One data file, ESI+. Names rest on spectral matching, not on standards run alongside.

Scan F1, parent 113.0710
54.0342 12 [C3H4N+ (C2H5NO lost)]
58.0654 2
68.0496 2
69.0336 9 [C4H5O+ (CH4N2 lost)]
70.0652 11 [C4H8N+ (HNCO lost)]
71.0604 5 [C3H7N2+ (C2H2O lost)]
72.0809 3
83.0604 100 [C4H7N2+ (CH2O lost)]
84.0637 4
85.0760 2
95.0604 5 [C5H7N2+ (H2O lost)]
96.0808 9
97.0761 5
113.0710 9 [C5H9N2O+ precursor]
-> Composition C5H9N2O+; not identified further. tR 11.1 min.

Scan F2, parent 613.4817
67.0544 16 [C5H7+]
69.0699 13 [C5H9+]
81.0699 41 [C6H9+]
93.0700 16 [C7H9+]
95.0490 17 [C6H7O+]
95.0855 45 [C7H11+]
105.0698 13 [C8H9+]
107.0856 33 [C8H11+]
109.1013 100 [C8H13+]
119.0857 22 [C9H11+]
121.1011 30 [C9H13+]
123.0441 46 [C7H7O2+]
133.1012 14 [C10H13+]
135.1168 21 [C10H15+]
141.0547 18 [C7H9O3+]
145.1013 16 [C11H13+]
147.1168 25 [C11H15+]
189.1639 17 [C14H21+]
191.1796 18 [C14H23+]
203.1068 15 [C13H15O2+]
221.1167 17 [C13H17O3+]
295.2054 12 [C21H27O+]
311.2009 19 [C21H27O2+]
313.2165 14 [C21H29O2+]
329.2111 51 [C21H29O3+]
331.2264 19 [C21H31O3+]
349.2375 22 [C21H33O4+]
613.4816 34 [C39H65O5+ precursor]
-> Best ion formula, uncertain: C39H65O5+. tR 11.1 min.

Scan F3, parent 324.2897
55.0546 3
57.0702 4 [C4H9+]
62.0603 100 [C2H8NO+]
67.0544 6 [C5H7+]
69.0700 6 [C5H9+]
71.0857 3
81.0700 11 [C6H9+]
83.0855 5 [C6H11+]
85.1013 2
93.0698 2
95.0856 11 [C7H11+]
97.0650 2
97.1012 3
107.0855 3
109.1013 6 [C8H13+]
121.1012 4
123.1169 3
135.1169 3
247.2422 2
265.2528 2
306.2785 4 [C20H36NO+ (H2O lost)]
307.2620 3
324.2904 18 [C20H38NO2+ precursor]
-> Composition C20H38NO2+; not identified further. Likely class: Organonitrogen compounds. tR 11.1 min.

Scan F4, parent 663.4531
57.0702 12
327.0779 15 [C18H16O4P+]
383.1405 38 [C22H24O4P+]
384.1440 5
439.2031 63 [C26H32O4P+]
440.2064 11
495.2659 100 [C30H40O4P+ (C12H24 lost)]
496.2694 19
551.3290 38 [C34H48O4P+ (C8H16 lost)]
552.3321 8
607.3911 27 [C38H56O4P+ (C4H8 lost)]
608.3948 7
663.4526 9 [C42H64O4P+ precursor]
-> Tris(2,4-di-tert-butylphenyl)phosphate, C42H63O4P, [M+H]+, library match (level 2). SMILES CC(C)(C)c1ccc(OP(=O)(Oc2ccc(C(C)(C)C)cc2C(C)(C)C)Oc2ccc(C(C)(C)C)cc2C(C)(C)C)c(C(C)(C)C)c1. Class: Organic acids and derivatives / Organic phosphoric acids and derivatives. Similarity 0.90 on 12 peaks. tR 11.1 min.

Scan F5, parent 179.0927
56.0134 23 [C2H2NO+ (C6H9N3 lost)]
68.0496 3
81.0699 3
95.0604 15 [C5H7N2+ (C3H4N2O lost)]
95.0856 3
96.0444 3
96.0557 8 [C4H6N3+ (C4H5NO lost)]
97.0397 24 [C4H5N2O+ (C4H6N2 lost)]
97.0759 3
98.0477 4
110.0714 5 [C5H8N3+ (C3H3NO lost)]
120.0444 10 [C7H6NO+ (CH5N3 lost)]
120.0556 5 [C6H6N3+ (C2H5NO lost)]
122.0713 3
124.0394 6
136.0756 3
136.0871 6 [C7H10N3+ (HNCO lost)]
137.0823 100 [C6H9N4+ (C2H2O lost)]
138.0551 6
138.0662 8 [C6H8N3O+ (C2H3N lost)]
138.0913 5
138.1027 8
139.0748 4
139.1116 3
155.9745 4
161.0823 4 [C8H9N4+ (H2O lost)]
162.1029 4
179.0930 39 [C8H11N4O+ precursor]
-> Composition C8H11N4O+; not identified further. tR 11.2 min.

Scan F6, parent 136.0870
54.0342 3 [C3H4N+ (C4H6N2 lost)]
55.0420 2
68.0496 8 [C4H6N+ (C3H4N2 lost)]
69.0449 2 [C3H5N2+ (C4H5N lost)]
79.0544 3 [C6H7+ (CH3N3 lost)]
81.0448 2 [C4H5N2+ (C3H5N lost)]
81.0700 2 [C6H9+ (CHN3 lost)]
83.0604 2 [C4H7N2+ (C3H3N lost)]
93.0448 6 [C5H5N2+ (C2H5N lost)]
93.0696 2
94.0528 4 [C5H6N2+•]
94.0651 2 [C6H8N+ (CH2N2 lost)]
95.0605 23 [C5H7N2+ (C2H3N lost)]
96.0556 5 [C4H6N3+ (C3H4 lost)]
96.0683 19
107.0490 2
107.0603 1 [C6H7N2+ (CH3N lost)]
107.0857 2
108.0452 2
108.0553 2 [C5H6N3+ (C2H4 lost)]
108.0684 2
109.0285 3
109.0761 25 [C6H9N2+ (HCN lost)]
110.0715 3 [C5H8N3+ (C2H2 lost)]
119.0604 2 [C7H7N2+ (NH3 lost)]
127.0391 4
134.0714 6
136.0870 100 [C7H10N3+ precursor]
-> Composition C7H10N3+; not identified further. tR 11.2 min.

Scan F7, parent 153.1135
68.0496 9 [C4H6N+ (C3H7N3 lost)]
70.0652 17 [C4H8N+ (C3H5N3 lost)]
71.0604 11 [C3H7N2+ (C4H6N2 lost)]
83.0492 28
83.0603 15 [C4H7N2+ (C3H6N2 lost)]
85.0760 17 [C4H9N2+ (C3H4N2 lost)]
88.0043 20
89.0019 25
93.0699 16
95.0604 26 [C5H7N2+ (C2H6N2 lost)]
98.0073 15
100.0144 10
107.0856 14
109.0761 12 [C6H9N2+ (CH4N2 lost)]
110.0601 11
110.0714 23 [C5H8N3+ (C2H5N lost)]
111.0203 42
111.0801 34
111.0918 36 [C6H11N2+ (CH2N2 lost)]
112.0179 79
112.0506 26
112.0870 100 [C5H10N3+ (C2H3N lost)]
113.0346 13
113.0710 10
125.0962 15
135.0807 22
136.0870 39 [C7H10N3+ (NH3 lost)]
153.1133 69 [C7H13N4+ precursor]
-> Composition C7H13N4+; not identified further. tR 11.3 min.

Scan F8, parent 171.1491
55.0545 6 [C4H7+ (C5H12N2O lost)]
57.0702 5 [C4H9+ (C5H10N2O lost)]
59.0606 4 [C2H7N2+ (C7H12O lost)]
69.0700 4 [C5H9+ (C4H10N2O lost)]
72.0444 32 [C3H6NO+ (C6H13N lost)]
81.0700 6 [C6H9+ (C3H10N2O lost)]
83.0855 11 [C6H11+ (C3H8N2O lost)]
84.0444 9 [C4H6NO+ (C5H13N lost)]
86.0965 2 [C5H12N+ (C4H7NO lost)]
89.0709 57 [C3H9N2O+ (C6H10 lost)]
93.0698 3 [C7H9+ (C2H10N2O lost)]
95.0854 3 [C7H11+ (C2H8N2O lost)]
97.1013 5 [C7H13+ (C2H6N2O lost)]
100.1121 4 [C6H14N+ (C3H5NO lost)]
102.0186 7
107.0857 3 [C8H11+ (CH8N2O lost)]
109.1013 3 [C8H13+ (CH6N2O lost)]
111.0804 2
111.0916 3 [C6H11N2+ (C3H8O lost)]
125.0975 3
126.1025 5
127.0753 2
130.0499 15
143.0858 2
153.0913 3
154.1223 3 [C9H16NO+ (NH3 lost)]
154.1339 4
171.1491 100 [C9H19N2O+ precursor]
-> Likely formula C9H18N2O ([M+H]+, ion C9H19N2O+). tR 11.3 min.
Possible structures for C9H18N2O [M+H]+ (probability): 3-Cyclohexyl-1,1-dimethylurea, CN(C)C(=O)NC1CCCCC1, p=14%; other, p=86%

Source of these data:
Sample origin: Alternaria
Mass spectrometer: Q Exactive
Extract: ethyl acetate
Method: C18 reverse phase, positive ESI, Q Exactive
Time: 3 weeks
Material: fungal culture extract
Title: Chemical and Genetic Fungal Diversity
Tags: LCMS, ALTERNARIA
